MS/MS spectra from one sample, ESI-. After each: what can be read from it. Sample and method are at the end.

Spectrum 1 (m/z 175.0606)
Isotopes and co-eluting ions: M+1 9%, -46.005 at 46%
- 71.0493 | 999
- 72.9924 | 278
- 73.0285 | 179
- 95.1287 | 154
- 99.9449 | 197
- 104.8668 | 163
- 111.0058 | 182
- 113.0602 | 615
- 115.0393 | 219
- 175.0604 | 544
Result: Ion formula C7H11O5-; adduct and structure open. Confidence 1.00. RT 71 s. Energy setting: 57.
Peak assignments: 71.0493 C4H7O- loss of C3H4O4; 72.9924 C2HO3- loss of C5H10O2; 73.0285 C3H5O2- loss of C4H6O3; 113.0602 C6H9O2- loss of CH2O3; 115.0393 C5H7O3- loss of C2H4O2; 175.0604 C7H11O5- (precursor)

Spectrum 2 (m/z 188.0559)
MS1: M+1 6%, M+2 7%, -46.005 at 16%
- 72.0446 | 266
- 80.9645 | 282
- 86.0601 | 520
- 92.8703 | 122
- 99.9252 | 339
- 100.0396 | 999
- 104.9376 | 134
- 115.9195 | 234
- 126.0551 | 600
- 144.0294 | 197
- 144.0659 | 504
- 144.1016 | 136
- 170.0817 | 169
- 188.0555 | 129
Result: Ion formula C7H10NO5-; adduct and structure open. Confidence 1.00. RT 75 s. Energy setting: 57.
Peak assignments: 72.0446 C3H6NO- loss of C4H4O4; 86.0601 C4H8NO- loss of C3H2O4; 100.0396 C4H6NO2- loss of C3H4O3; 126.0551 C6H8NO2- loss of CH2O3; 144.0294 C5H6NO4- loss of C2H4O; 144.0659 C6H10NO3- loss of CO2; 188.0555 C7H10NO5- (precursor)

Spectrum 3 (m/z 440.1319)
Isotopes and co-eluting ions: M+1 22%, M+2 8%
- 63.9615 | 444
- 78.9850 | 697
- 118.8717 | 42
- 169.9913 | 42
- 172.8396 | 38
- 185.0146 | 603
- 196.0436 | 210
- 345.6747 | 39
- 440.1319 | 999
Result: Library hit: Dofetilide; C19H27N3O5S2; [M-H]-; CN(CCOc1ccc(NS(C)(=O)=O)cc1)CCc1ccc(NS(C)(=O)=O)cc1. RT 69 s. Energy setting: 57.
Peak assignments: 78.9850 CH3O2S-; 169.9913 C6H4NO3S-; 196.0436 C9H10NO2S- (piece *CCc1ccc(NS(C)(=O)=O)cc1); 440.1319 C19H26N3O5S2- (precursor)

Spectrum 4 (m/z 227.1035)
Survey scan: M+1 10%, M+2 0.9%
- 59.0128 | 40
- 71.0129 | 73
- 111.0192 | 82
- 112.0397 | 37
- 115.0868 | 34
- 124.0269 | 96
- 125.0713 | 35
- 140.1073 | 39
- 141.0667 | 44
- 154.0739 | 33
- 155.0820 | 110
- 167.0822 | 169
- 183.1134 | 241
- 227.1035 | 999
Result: Ion formula C10H15N2O4-; adduct and structure open. Class: Carboxylic acids and derivatives. Confidence 1.00. RT 68 s. Energy setting: 57.
Peak assignments: 59.0128 C2H3O2- loss of C8H12N2O2; 71.0129 C3H3O2- loss of C7H12N2O2; 111.0192 C4H3N2O2- loss of C6H12O2; 112.0397 C5H6NO2- loss of C5H9NO2; 115.0868 C5H11N2O- loss of C5H4O3; 125.0713 C6H9N2O- loss of C4H6O3; 140.1073 C8H14NO- loss of C2HNO3; 141.0667 C6H9N2O2- loss of C4H6O2; 155.0820 C7H11N2O2- loss of C3H4O2; 167.0822 C8H11N2O2- loss of C2H4O2; 183.1134 C9H15N2O2- loss of CO2; 227.1035 C10H15N2O4- (precursor)

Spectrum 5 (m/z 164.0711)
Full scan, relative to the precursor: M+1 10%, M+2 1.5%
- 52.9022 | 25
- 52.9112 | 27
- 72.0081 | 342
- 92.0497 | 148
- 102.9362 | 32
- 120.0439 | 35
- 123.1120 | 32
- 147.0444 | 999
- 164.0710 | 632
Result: Ion formula C9H10NO2-; adduct and structure open. Confidence 0.99. RT 74 s. Energy setting: 57.
Peak assignments: 72.0081 C2H2NO2- loss of C7H8; 92.0497 C6H6N- loss of C3H4O2; 147.0444 C9H7O2- loss of NH3; 164.0710 C9H10NO2- (precursor)

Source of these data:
Mass spectrometer: Thermo Q Exactive HF hybrid Orbitrap
Sample: dose: 20 µM; treatment: Dofetilide; material: bacterial growth medium; medium: Brain Heart Infusion; run type: medium control; chromatography: HILIC; ACQUITY UPLC BEH Amide (150 x 2.1mm,1.7um)
Dataset: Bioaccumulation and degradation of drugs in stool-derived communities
